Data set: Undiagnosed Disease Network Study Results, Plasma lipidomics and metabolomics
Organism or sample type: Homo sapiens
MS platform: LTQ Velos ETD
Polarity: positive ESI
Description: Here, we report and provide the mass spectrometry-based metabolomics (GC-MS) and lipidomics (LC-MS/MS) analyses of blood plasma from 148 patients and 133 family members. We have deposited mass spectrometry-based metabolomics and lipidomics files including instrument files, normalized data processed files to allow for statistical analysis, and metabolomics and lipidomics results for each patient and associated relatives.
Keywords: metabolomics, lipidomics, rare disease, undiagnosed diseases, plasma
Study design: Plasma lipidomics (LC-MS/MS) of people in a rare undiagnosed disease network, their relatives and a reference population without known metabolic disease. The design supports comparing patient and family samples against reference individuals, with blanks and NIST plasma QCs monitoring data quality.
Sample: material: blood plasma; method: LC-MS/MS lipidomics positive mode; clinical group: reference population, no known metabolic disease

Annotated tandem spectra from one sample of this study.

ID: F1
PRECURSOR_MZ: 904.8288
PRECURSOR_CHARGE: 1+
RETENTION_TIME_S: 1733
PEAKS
• <peak mz="605.5485" i="999"/> C39H73O4+
• <peak mz="603.5328" i="575"/> C39H71O4+
• <peak mz="265.2518" i="147"/> C18H33O+
• <peak mz="95.0850" i="97"/> C7H11+
• <peak mz="109.1008" i="65"/> C8H13+
• <peak mz="135.1164" i="63"/> C10H15+
• <peak mz="121.1009" i="58"/> C9H13+
• <peak mz="247.2413" i="48"/> C18H31+
• <peak mz="97.1005" i="47"/> C7H13+
• <peak mz="111.1162" i="45"/> C8H15+
• <peak mz="267.2673" i="40"/> C18H35O+
• <peak mz="607.5662" i="38"/>
• <peak mz="123.1164" i="38"/>
• <peak mz="149.1321" i="37"/>
ID: Level 3: TG 54:2 | C57H106O6 | [M+NH4]+.

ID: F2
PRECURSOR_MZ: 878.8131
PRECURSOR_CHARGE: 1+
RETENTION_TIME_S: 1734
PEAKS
• <peak mz="605.5485" i="999"/> C39H73O4+
• <peak mz="577.5172" i="990"/> C37H69O4+
• <peak mz="579.5323" i="986"/> C37H71O4+
• <peak mz="95.0849" i="159"/> C7H11+
• <peak mz="265.2516" i="146"/> C18H33O+
• <peak mz="109.1007" i="126"/> C8H13+
• <peak mz="239.2363" i="101"/> C16H31O+
• <peak mz="123.1164" i="84"/> C9H15+
• <peak mz="97.1006" i="83"/> C7H13+
• <peak mz="267.2673" i="58"/> C18H35O+
• <peak mz="135.1163" i="51"/> C10H15+
• <peak mz="121.1008" i="46"/> C9H13+
• <peak mz="111.1164" i="44"/> C8H15+
• <peak mz="247.2414" i="42"/> C18H31+
ID: triacylglycerol; TG 52:1; C55H104O6; [M+NH4]+. Only the total of carbons and double bonds is known.

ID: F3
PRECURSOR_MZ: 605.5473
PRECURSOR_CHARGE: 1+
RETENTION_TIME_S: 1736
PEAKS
• <peak mz="605.5485" i="999"/> C39H73O4+ (precursor)
• <peak mz="95.0850" i="548"/> C7H11+
• <peak mz="109.1008" i="403"/> C8H13+
• <peak mz="97.1007" i="297"/> C7H13+
• <peak mz="121.1008" i="262"/> C9H13+
• <peak mz="135.1165" i="247"/> C10H15+
• <peak mz="265.2518" i="214"/> C18H33O+
• <peak mz="123.1165" i="196"/> C9H15+
• <peak mz="111.1164" i="154"/> C8H15+
• <peak mz="149.1321" i="133"/> C11H17+
• <peak mz="247.2413" i="110"/> C18H31+
• <peak mz="137.1321" i="95"/> C10H17+
• <peak mz="93.0694" i="79"/> C7H9+
• <peak mz="267.2676" i="73"/> C18H35O+
ID: The ion is C39H73O4+. Class: Glycerolipids. Estimated probability 0.96.

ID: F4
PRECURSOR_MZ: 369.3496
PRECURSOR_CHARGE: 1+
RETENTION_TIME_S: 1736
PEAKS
• <peak mz="369.3506" i="999"/> C27H45+ (precursor)
• <peak mz="161.1320" i="137"/> C12H17+
• <peak mz="147.1165" i="128"/> C11H15+
• <peak mz="135.1165" i="102"/> C10H15+
• <peak mz="175.1477" i="74"/> C13H19+
• <peak mz="109.1008" i="62"/> C8H13+
• <peak mz="243.2100" i="60"/> C18H27+
• <peak mz="149.1321" i="60"/> C11H17+
• <peak mz="215.1790" i="54"/> C16H23+
• <peak mz="259.2412" i="50"/> C19H31+
• <peak mz="189.1633" i="47"/> C14H21+
• <peak mz="95.0850" i="45"/> C7H11+
• <peak mz="257.2259" i="45"/> C19H29+
• <peak mz="203.1789" i="44"/> C15H23+
ID: The ion is C27H45+. Class: Steroids and steroid derivatives. Estimated probability 1.00.

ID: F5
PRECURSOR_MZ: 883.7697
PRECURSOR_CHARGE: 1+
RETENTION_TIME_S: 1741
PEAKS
• <peak mz="883.7677" i="999"/> C55H104NaO6+ (precursor)
• <peak mz="599.4990" i="105"/> C37H68NaO4+
• <peak mz="579.5321" i="100"/>
• <peak mz="577.5174" i="99"/>
• <peak mz="601.5145" i="91"/> C37H70NaO4+
• <peak mz="627.5300" i="91"/> C39H72NaO4+
• <peak mz="605.5485" i="90"/>
• <peak mz="600.5031" i="31"/>
• <peak mz="578.5211" i="29"/>
• <peak mz="626.5196" i="20"/>
• <peak mz="95.0850" i="17"/> C7H11+
• <peak mz="604.5350" i="16"/>
• <peak mz="265.2522" i="15"/> C18H33O+
• <peak mz="109.1007" i="13"/> C8H13+
ID: Ion C55H104NaO6+, likely [M+Na]+ of C55H104O6; structure open. Class: Glycerolipids. Estimated probability 0.97.

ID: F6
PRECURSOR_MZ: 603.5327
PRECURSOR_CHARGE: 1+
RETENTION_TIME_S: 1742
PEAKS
• <peak mz="603.5328" i="999"/> C39H71O4+ (precursor)
• <peak mz="95.0851" i="586"/> C7H11+
• <peak mz="121.1009" i="448"/> C9H13+
• <peak mz="135.1165" i="429"/> C10H15+
• <peak mz="109.1008" i="421"/> C8H13+
• <peak mz="265.2519" i="390"/> C18H33O+
• <peak mz="97.1007" i="289"/> C7H13+
• <peak mz="149.1322" i="216"/> C11H17+
• <peak mz="247.2414" i="201"/> C18H31+
• <peak mz="123.1165" i="176"/> C9H15+
• <peak mz="111.1164" i="167"/> C8H15+
• <peak mz="93.0694" i="150"/> C7H9+
• <peak mz="107.0851" i="128"/> C8H11+
• <peak mz="163.1478" i="105"/> C12H19+
ID: The ion is C39H71O4+. Class: Glycerolipids. Estimated probability 1.00.

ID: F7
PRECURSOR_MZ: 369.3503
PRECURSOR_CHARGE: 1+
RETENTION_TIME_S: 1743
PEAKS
• <peak mz="369.3508" i="999"/> C27H45+ (precursor)
• <peak mz="161.1322" i="136"/> C12H17+
• <peak mz="147.1166" i="121"/> C11H15+
• <peak mz="135.1166" i="94"/> C10H15+
• <peak mz="175.1478" i="74"/> C13H19+
• <peak mz="149.1321" i="63"/> C11H17+
• <peak mz="109.1009" i="59"/> C8H13+
• <peak mz="215.1790" i="58"/> C16H23+
• <peak mz="243.2101" i="55"/> C18H27+
• <peak mz="259.2416" i="53"/> C19H31+
• <peak mz="257.2258" i="51"/> C19H29+
• <peak mz="189.1633" i="43"/> C14H21+
• <peak mz="95.0850" i="42"/> C7H11+
• <peak mz="203.1789" i="41"/> C15H23+
ID: The ion is C27H45+. Class: Steroids and steroid derivatives. Estimated probability 1.00.

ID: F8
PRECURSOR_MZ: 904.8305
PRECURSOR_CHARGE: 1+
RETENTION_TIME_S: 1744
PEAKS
• <peak mz="605.5481" i="999"/> C39H73O4+
• <peak mz="603.5329" i="532"/> C39H71O4+
• <peak mz="265.2518" i="163"/> C18H33O+
• <peak mz="95.0850" i="148"/> C7H11+
• <peak mz="109.1007" i="117"/> C8H13+
• <peak mz="607.5641" i="108"/> C39H75O4+
• <peak mz="631.5637" i="104"/> C41H75O4+
• <peak mz="135.1165" i="101"/> C10H15+
• <peak mz="121.1007" i="100"/> C9H13+
• <peak mz="577.5173" i="100"/> C37H69O4+
• <peak mz="339.2882" i="99"/> C21H39O3+
• <peak mz="341.3040" i="93"/> C21H41O3+
• <peak mz="97.1006" i="80"/> C7H13+
• <peak mz="247.2414" i="75"/> C18H31+
ID: Lipid: TG 54:2 (C57H106O6, [M+NH4]+).

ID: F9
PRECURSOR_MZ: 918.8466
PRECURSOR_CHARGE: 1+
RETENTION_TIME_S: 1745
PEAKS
• <peak mz="620.5679" i="999"/>
• <peak mz="619.5638" i="819"/> C40H75O4+
• <peak mz="604.5354" i="316"/>
• <peak mz="95.0849" i="287"/> C7H11+
• <peak mz="603.5322" i="264"/> C39H71O4+
• <peak mz="265.2513" i="262"/> C18H33O+
• <peak mz="109.1010" i="193"/> C8H13+
• <peak mz="97.1006" i="170"/> C7H13+
• <peak mz="618.5505" i="170"/>
• <peak mz="135.1164" i="167"/> C10H15+
• <peak mz="121.1007" i="166"/> C9H13+
• <peak mz="123.1164" i="153"/> C9H15+
• <peak mz="592.5357" i="144"/>
• <peak mz="606.5466" i="136"/>
ID: Level 3: TG 55:2 | C58H108O6 | [M+NH4]+.

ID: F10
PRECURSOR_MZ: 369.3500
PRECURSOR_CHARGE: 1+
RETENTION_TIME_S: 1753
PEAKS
• <peak mz="369.3510" i="999"/> C27H45+ (precursor)
• <peak mz="161.1323" i="142"/> C12H17+
• <peak mz="147.1168" i="124"/> C11H15+
• <peak mz="135.1167" i="99"/> C10H15+
• <peak mz="175.1479" i="73"/> C13H19+
• <peak mz="149.1323" i="61"/> C11H17+
• <peak mz="243.2103" i="60"/> C18H27+
• <peak mz="109.1009" i="56"/> C8H13+
• <peak mz="259.2417" i="54"/> C19H31+
• <peak mz="215.1793" i="53"/> C16H23+
• <peak mz="257.2262" i="52"/> C19H29+
• <peak mz="189.1635" i="49"/> C14H21+
• <peak mz="95.0852" i="45"/> C7H11+
• <peak mz="203.1792" i="42"/> C15H23+
ID: The ion is C27H45+. Class: Steroids and steroid derivatives. Estimated probability 1.00.

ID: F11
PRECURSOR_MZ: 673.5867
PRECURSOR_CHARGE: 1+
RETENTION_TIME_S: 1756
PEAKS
• <peak mz="305.2445" i="999"/> C18H34NaO2+
• <peak mz="673.5874" i="667"/> C45H78NaO2+ (precursor)
• <peak mz="369.3508" i="270"/> C27H45+
• <peak mz="306.2477" i="120"/>
• <peak mz="147.1166" i="93"/> C11H15+
• <peak mz="161.1322" i="92"/> C12H17+
• <peak mz="149.1321" i="53"/> C11H17+
• <peak mz="175.1479" i="51"/> C13H19+
• <peak mz="135.1166" i="51"/> C10H15+
• <peak mz="370.3542" i="46"/>
• <peak mz="109.1009" i="45"/> C8H13+
• <peak mz="95.0850" i="39"/>
• <peak mz="243.2101" i="35"/>
• <peak mz="215.1790" i="30"/>
ID: Ion C45H78NaO2+, likely [M+Na]+ of C45H78O2; structure open. Class: Steroids and steroid derivatives. Estimated probability 0.97.

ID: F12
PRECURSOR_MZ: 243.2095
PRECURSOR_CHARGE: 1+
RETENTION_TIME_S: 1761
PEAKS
• <peak mz="243.2101" i="999"/> C18H27+ (precursor)
• <peak mz="147.1167" i="129"/> C11H15+ (C7H12 lost)
• <peak mz="161.1322" i="107"/> C12H17+ (C6H10 lost)
• <peak mz="135.1166" i="97"/> C10H15+
• <peak mz="187.1477" i="63"/> C14H19+ (C4H8 lost)
• <peak mz="133.1009" i="56"/> C10H13+
• <peak mz="149.1322" i="46"/> C11H17+ (C7H10 lost)
• <peak mz="95.0851" i="41"/> C7H11+
• <peak mz="121.1009" i="37"/> C9H13+
• <peak mz="109.1008" i="37"/> C8H13+
• <peak mz="173.1320" i="31"/> C13H17+ (C5H10 lost)
• <peak mz="107.0852" i="23"/> C8H11+
• <peak mz="159.1165" i="18"/> C12H15+ (C6H12 lost)
• <peak mz="201.1636" i="18"/> C15H21+ (C3H6 lost)
ID: The ion is C18H27+. Estimated probability 1.00.

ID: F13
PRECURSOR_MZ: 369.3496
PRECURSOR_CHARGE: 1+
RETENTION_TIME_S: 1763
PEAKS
• <peak mz="369.3508" i="999"/> C27H45+ (precursor)
• <peak mz="161.1322" i="137"/> C12H17+
• <peak mz="147.1166" i="120"/> C11H15+
• <peak mz="135.1166" i="104"/> C10H15+
• <peak mz="175.1478" i="64"/> C13H19+
• <peak mz="149.1322" i="62"/> C11H17+
• <peak mz="109.1008" i="61"/> C8H13+
• <peak mz="259.2415" i="58"/> C19H31+
• <peak mz="243.2101" i="57"/> C18H27+
• <peak mz="215.1790" i="50"/> C16H23+
• <peak mz="257.2260" i="47"/> C19H29+
• <peak mz="95.0851" i="46"/> C7H11+
• <peak mz="189.1634" i="46"/> C14H21+
• <peak mz="233.2258" i="43"/> C17H29+
ID: The ion is C27H45+. Class: Steroids and steroid derivatives. Estimated probability 1.00.

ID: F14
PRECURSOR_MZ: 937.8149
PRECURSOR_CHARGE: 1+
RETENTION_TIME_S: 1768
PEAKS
• <peak mz="937.8187" i="999"/> C59H110NaO6+ (precursor)
• <peak mz="655.5628" i="179"/>
• <peak mz="633.5808" i="167"/> C41H77O4+
• <peak mz="625.5161" i="103"/> C39H70NaO4+
• <peak mz="603.5344" i="84"/> C39H71O4+
• <peak mz="656.5671" i="74"/>
• <peak mz="634.5855" i="70"/>
• <peak mz="627.5306" i="41"/>
• <peak mz="626.5205" i="40"/>
• <peak mz="604.5377" i="37"/>
• <peak mz="605.5491" i="35"/> C39H73O4+
• <peak mz="653.5468" i="33"/> C41H74NaO4+
• <peak mz="631.5649" i="27"/> C41H75O4+
• <peak mz="265.2523" i="27"/> C18H33O+
ID: Ion C59H110NaO6+, likely [M+Na]+ of C59H110O6; structure open. Class: Glycerolipids. Estimated probability 0.93.

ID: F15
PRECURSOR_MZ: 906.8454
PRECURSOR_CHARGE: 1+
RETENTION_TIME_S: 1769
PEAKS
• <peak mz="605.5491" i="999"/> C39H73O4+
• <peak mz="607.5642" i="645"/> C39H75O4+
• <peak mz="633.5797" i="239"/> C41H77O4+
• <peak mz="577.5172" i="214"/> C37H69O4+
• <peak mz="95.0850" i="131"/> C7H11+
• <peak mz="109.1007" i="122"/> C8H13+
• <peak mz="267.2671" i="76"/> C18H35O+
• <peak mz="265.2513" i="76"/> C18H33O+
• <peak mz="97.1006" i="69"/> C7H13+
• <peak mz="123.1165" i="57"/> C9H15+
• <peak mz="135.1165" i="56"/> C10H15+
• <peak mz="603.5311" i="54"/>
• <peak mz="121.1014" i="47"/> C9H13+
• <peak mz="247.2423" i="44"/> C18H31+
ID: Lipid: TG 54:1 (C57H108O6, [M+NH4]+).

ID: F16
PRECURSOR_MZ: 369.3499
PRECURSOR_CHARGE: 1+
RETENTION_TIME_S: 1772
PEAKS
• <peak mz="369.3507" i="999"/> C27H45+ (precursor)
• <peak mz="161.1322" i="141"/> C12H17+
• <peak mz="147.1166" i="118"/> C11H15+
• <peak mz="135.1165" i="101"/> C10H15+
• <peak mz="149.1321" i="69"/> C11H17+
• <peak mz="175.1478" i="65"/> C13H19+
• <peak mz="243.2101" i="59"/> C18H27+
• <peak mz="109.1008" i="58"/> C8H13+
• <peak mz="259.2414" i="51"/> C19H31+
• <peak mz="189.1633" i="51"/> C14H21+
• <peak mz="257.2259" i="47"/> C19H29+
• <peak mz="215.1789" i="43"/> C16H23+
• <peak mz="95.0851" i="42"/> C7H11+
• <peak mz="203.1790" i="42"/> C15H23+
ID: The ion is C27H45+. Class: Steroids and steroid derivatives. Estimated probability 1.00.

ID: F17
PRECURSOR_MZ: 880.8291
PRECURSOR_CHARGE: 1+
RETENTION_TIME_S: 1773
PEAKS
• <peak mz="579.5332" i="999"/> C37H71O4+
• <peak mz="607.5646" i="619"/> C39H75O4+
• <peak mz="283.2627" i="105"/> C18H35O2+
• <peak mz="95.0851" i="90"/> C7H11+
• <peak mz="284.2668" i="83"/>
• <peak mz="109.1010" i="79"/> C8H13+
• <peak mz="551.5034" i="79"/> C35H67O4+
• <peak mz="239.2365" i="65"/> C16H31O+
• <peak mz="267.2682" i="65"/> C18H35O+
• <peak mz="123.1163" i="54"/> C9H15+
• <peak mz="97.1007" i="51"/> C7H13+
• <peak mz="111.1162" i="36"/>
• <peak mz="137.1320" i="26"/>
• <peak mz="577.5157" i="23"/>
ID: [M+NH4]+ of TG 52:0, C55H106O6 (rule-based lipid annotation).

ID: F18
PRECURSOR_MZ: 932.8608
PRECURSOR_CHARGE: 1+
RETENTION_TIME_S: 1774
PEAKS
• <peak mz="633.5800" i="999"/> C41H77O4+
• <peak mz="634.5840" i="687"/>
• <peak mz="603.5329" i="529"/> C39H71O4+
• <peak mz="604.5374" i="330"/>
• <peak mz="265.2518" i="199"/> C18H33O+
• <peak mz="95.0849" i="178"/> C7H11+
• <peak mz="109.1007" i="140"/> C8H13+
• <peak mz="97.1006" i="103"/> C7H13+
• <peak mz="135.1164" i="99"/> C10H15+
• <peak mz="121.1007" i="97"/> C9H13+
• <peak mz="631.5626" i="78"/> C41H75O4+
• <peak mz="123.1164" i="72"/> C9H15+
• <peak mz="247.2412" i="67"/> C18H31+
• <peak mz="575.5018" i="66"/> C37H67O4+
ID: triacylglycerol; TG 56:2; C59H110O6; [M+NH4]+.

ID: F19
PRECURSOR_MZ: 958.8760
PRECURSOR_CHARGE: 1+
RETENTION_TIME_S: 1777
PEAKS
• <peak mz="601.5172" i="999"/> C39H69O4+
• <peak mz="661.6115" i="939"/> C43H81O4+
• <peak mz="659.5953" i="890"/> C43H79O4+
• <peak mz="662.6151" i="826"/>
• <peak mz="602.5208" i="794"/>
• <peak mz="660.5988" i="793"/>
• <peak mz="95.0850" i="380"/> C7H11+
• <peak mz="109.1007" i="289"/> C8H13+
• <peak mz="265.2518" i="209"/> C18H33O+
• <peak mz="263.2362" i="204"/> C18H31O+
• <peak mz="123.1165" i="179"/> C9H15+
• <peak mz="121.1008" i="172"/> C9H13+
• <peak mz="135.1165" i="161"/> C10H15+
• <peak mz="97.1006" i="151"/> C7H13+
ID: Level 3: TG 58:3 | C61H112O6 | [M+NH4]+.

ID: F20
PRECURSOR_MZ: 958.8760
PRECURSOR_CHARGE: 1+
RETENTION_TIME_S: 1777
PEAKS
• <peak mz="601.5760" i="999"/> C37H77O5+
• <peak mz="661.6531" i="725"/>
• <peak mz="659.6904" i="714"/>
• <peak mz="941.9010" i="510"/>
• <peak mz="923.9320" i="75"/>
• <peak mz="603.5557" i="21"/>
ID: The ion is C61H116NO6+. Class: Glycerolipids. Estimated probability 0.97.

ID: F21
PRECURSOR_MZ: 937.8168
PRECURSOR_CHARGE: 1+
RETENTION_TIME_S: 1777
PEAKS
• <peak mz="937.8180" i="999"/> C59H110NaO6+ (precursor)
• <peak mz="655.5627" i="120"/>
• <peak mz="633.5806" i="113"/> C41H77O4+
• <peak mz="625.5155" i="89"/> C39H70NaO4+
• <peak mz="603.5337" i="69"/> C39H71O4+
• <peak mz="597.4844" i="41"/> C37H66NaO4+
• <peak mz="656.5668" i="39"/>
• <peak mz="634.5853" i="35"/>
• <peak mz="681.5784" i="32"/> C43H78NaO4+
• <peak mz="635.5964" i="30"/> C41H79O4+
• <peak mz="575.5029" i="30"/> C37H67O4+
• <peak mz="626.5199" i="29"/>
• <peak mz="657.5778" i="28"/>
• <peak mz="659.5966" i="25"/> C43H79O4+
ID: Ion C59H110NaO6+, likely [M+Na]+ of C59H110O6; structure open. Class: Glycerolipids. Estimated probability 0.90.

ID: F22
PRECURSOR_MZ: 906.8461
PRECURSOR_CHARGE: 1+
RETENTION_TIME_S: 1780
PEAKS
• <peak mz="605.5488" i="999"/> C39H73O4+
• <peak mz="607.5641" i="736"/> C39H75O4+
• <peak mz="633.5801" i="265"/> C41H77O4+
• <peak mz="577.5176" i="254"/> C37H69O4+
• <peak mz="95.0851" i="125"/> C7H11+
• <peak mz="265.2519" i="115"/> C18H33O+
• <peak mz="109.1008" i="104"/> C8H13+
• <peak mz="97.1007" i="78"/> C7H13+
• <peak mz="123.1165" i="66"/> C9H15+
• <peak mz="267.2677" i="66"/> C18H35O+
• <peak mz="111.1164" i="51"/> C8H15+
• <peak mz="135.1165" i="49"/> C10H15+
• <peak mz="121.1009" i="48"/> C9H13+
• <peak mz="137.1323" i="39"/>
ID: Lipid: TG 54:1 (C57H108O6, [M+NH4]+).

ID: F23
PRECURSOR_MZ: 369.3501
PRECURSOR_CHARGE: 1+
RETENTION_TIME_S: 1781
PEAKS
• <peak mz="369.3507" i="999"/> C27H45+ (precursor)
• <peak mz="161.1322" i="212"/> C12H17+
• <peak mz="147.1166" i="185"/> C11H15+
• <peak mz="135.1165" i="153"/> C10H15+
• <peak mz="109.1008" i="100"/> C8H13+
• <peak mz="149.1322" i="100"/> C11H17+
• <peak mz="175.1477" i="93"/> C13H19+
• <peak mz="243.2101" i="82"/> C18H27+
• <peak mz="95.0850" i="77"/> C7H11+
• <peak mz="215.1790" i="77"/> C16H23+
• <peak mz="259.2414" i="75"/> C19H31+
• <peak mz="189.1633" i="74"/> C14H21+
• <peak mz="257.2259" i="62"/> C19H29+
• <peak mz="203.1790" i="58"/> C15H23+
ID: The ion is C27H45+. Class: Steroids and steroid derivatives. Estimated probability 1.00.

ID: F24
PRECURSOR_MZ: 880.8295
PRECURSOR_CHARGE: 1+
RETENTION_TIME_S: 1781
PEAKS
• <peak mz="579.5327" i="999"/> C37H71O4+
• <peak mz="607.5639" i="630"/> C39H75O4+
• <peak mz="283.2623" i="162"/> C18H35O2+
• <peak mz="284.2660" i="118"/>
• <peak mz="95.0850" i="117"/> C7H11+
• <peak mz="109.1007" i="109"/> C8H13+
• <peak mz="551.5022" i="72"/> C35H67O4+
• <peak mz="239.2361" i="68"/> C16H31O+
• <peak mz="267.2673" i="68"/> C18H35O+
• <peak mz="97.1007" i="62"/> C7H13+
• <peak mz="123.1165" i="60"/> C9H15+
• <peak mz="311.2937" i="48"/> C20H39O2+
• <peak mz="137.1321" i="35"/>
• <peak mz="255.2315" i="35"/>
ID: [M+NH4]+ of TG 52:0, C55H106O6 (rule-based lipid annotation). Only the total of carbons and double bonds is known.

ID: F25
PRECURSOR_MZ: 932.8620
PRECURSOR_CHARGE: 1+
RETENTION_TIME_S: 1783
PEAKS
• <peak mz="635.5959" i="999"/> C41H79O4+
• <peak mz="633.5800" i="906"/> C41H77O4+
• <peak mz="575.5020" i="902"/> C37H67O4+
• <peak mz="659.5953" i="760"/> C43H79O4+
• <peak mz="603.5330" i="601"/> C39H71O4+
• <peak mz="95.0851" i="320"/> C7H11+
• <peak mz="631.5641" i="272"/> C41H75O4+
• <peak mz="109.1008" i="236"/> C8H13+
• <peak mz="123.1165" i="166"/> C9H15+
• <peak mz="661.6115" i="159"/> C43H81O4+
• <peak mz="263.2363" i="150"/> C18H31O+
• <peak mz="265.2519" i="144"/> C18H33O+
• <peak mz="97.1008" i="126"/> C7H13+
• <peak mz="121.1009" i="118"/> C9H13+
ID: Lipid: TG 56:2 (C59H110O6, [M+NH4]+).

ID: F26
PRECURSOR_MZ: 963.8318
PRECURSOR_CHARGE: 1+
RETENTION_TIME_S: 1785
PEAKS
• <peak mz="963.8324" i="999"/> C61H112NaO6+ (precursor)
• <peak mz="623.5002" i="115"/> C39H68NaO4+
• <peak mz="681.5779" i="97"/>
• <peak mz="601.5178" i="80"/> C39H69O4+
• <peak mz="659.5957" i="75"/>
• <peak mz="683.5938" i="70"/>
• <peak mz="661.6122" i="68"/> C43H81O4+
• <peak mz="624.5027" i="24"/>
• <peak mz="682.5810" i="23"/>
• <peak mz="660.5985" i="18"/>
• <peak mz="684.5985" i="18"/>
• <peak mz="602.5210" i="17"/>
• <peak mz="662.6153" i="17"/>
• <peak mz="95.0851" i="11"/> C7H11+
ID: Tentative composition C61H112NaO6+.

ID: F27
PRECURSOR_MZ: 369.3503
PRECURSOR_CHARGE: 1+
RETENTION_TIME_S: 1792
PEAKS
• <peak mz="369.3509" i="999"/> C27H45+ (precursor)
• <peak mz="161.1323" i="131"/> C12H17+
• <peak mz="147.1167" i="111"/> C11H15+
• <peak mz="135.1166" i="98"/> C10H15+
• <peak mz="175.1479" i="70"/> C13H19+
• <peak mz="149.1322" i="62"/> C11H17+
• <peak mz="109.1008" i="58"/> C8H13+
• <peak mz="243.2102" i="58"/> C18H27+
• <peak mz="215.1793" i="50"/> C16H23+
• <peak mz="257.2259" i="48"/> C19H29+
• <peak mz="259.2415" i="48"/> C19H31+
• <peak mz="203.1791" i="45"/> C15H23+
• <peak mz="189.1636" i="43"/> C14H21+
• <peak mz="95.0851" i="43"/> C7H11+
ID: The ion is C27H45+. Class: Steroids and steroid derivatives. Estimated probability 1.00.

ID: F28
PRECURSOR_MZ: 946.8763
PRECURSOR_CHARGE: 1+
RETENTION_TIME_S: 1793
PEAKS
• <peak mz="647.5958" i="999"/> C42H79O4+
• <peak mz="648.5991" i="849"/>
• <peak mz="603.5334" i="496"/> C39H71O4+
• <peak mz="604.5369" i="381"/>
• <peak mz="265.2521" i="239"/> C18H33O+
• <peak mz="95.0851" i="199"/> C7H11+
• <peak mz="109.1009" i="138"/> C8H13+
• <peak mz="135.1167" i="125"/> C10H15+
• <peak mz="121.1009" i="110"/> C9H13+
• <peak mz="97.1008" i="107"/> C7H13+
• <peak mz="123.1166" i="84"/> C9H15+
• <peak mz="247.2416" i="81"/> C18H31+
• <peak mz="111.1165" i="75"/> C8H15+
• <peak mz="149.1323" i="65"/> C11H17+
ID: Level 3: TG 57:2 | C60H112O6 | [M+NH4]+.

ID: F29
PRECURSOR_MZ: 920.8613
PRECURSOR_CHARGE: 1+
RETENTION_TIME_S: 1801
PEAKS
• <peak mz="621.6410" i="999"/>
• <peak mz="647.6261" i="822"/>
• <peak mz="577.5536" i="697"/> C38H73O3+
• <peak mz="619.6015" i="362"/> C41H79O3+
• <peak mz="605.6996" i="303"/>
• <peak mz="649.6508" i="260"/>
• <peak mz="633.6282" i="222"/>
• <peak mz="591.5623" i="215"/>
• <peak mz="903.8619" i="176"/>
• <peak mz="661.6485" i="157"/> C44H85O3+
• <peak mz="920.8486" i="146"/>
• <peak mz="563.5064" i="138"/>
• <peak mz="635.5945" i="85"/> C41H79O4+
• <peak mz="549.5510" i="82"/>
ID: The ion is C58H114NO6+. Class: Glycerolipids. Estimated probability 0.91.

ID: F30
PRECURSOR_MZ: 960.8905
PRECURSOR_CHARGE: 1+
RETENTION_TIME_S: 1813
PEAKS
• <peak mz="662.6151" i="999"/>
• <peak mz="661.6117" i="579"/> C43H81O4+
• <peak mz="604.5367" i="375"/>
• <peak mz="603.5331" i="262"/> C39H71O4+
• <peak mz="265.2521" i="208"/> C18H33O+
• <peak mz="95.0851" i="185"/> C7H11+
• <peak mz="578.5209" i="155"/>
• <peak mz="688.6302" i="146"/>
• <peak mz="109.1009" i="145"/> C8H13+
• <peak mz="577.5176" i="115"/> C37H69O4+
• <peak mz="97.1008" i="109"/> C7H13+
• <peak mz="135.1166" i="107"/> C10H15+
• <peak mz="121.1009" i="93"/> C9H13+
• <peak mz="634.5842" i="82"/>
ID: [M+NH4]+ of TG 58:2, C61H114O6 (rule-based lipid annotation).
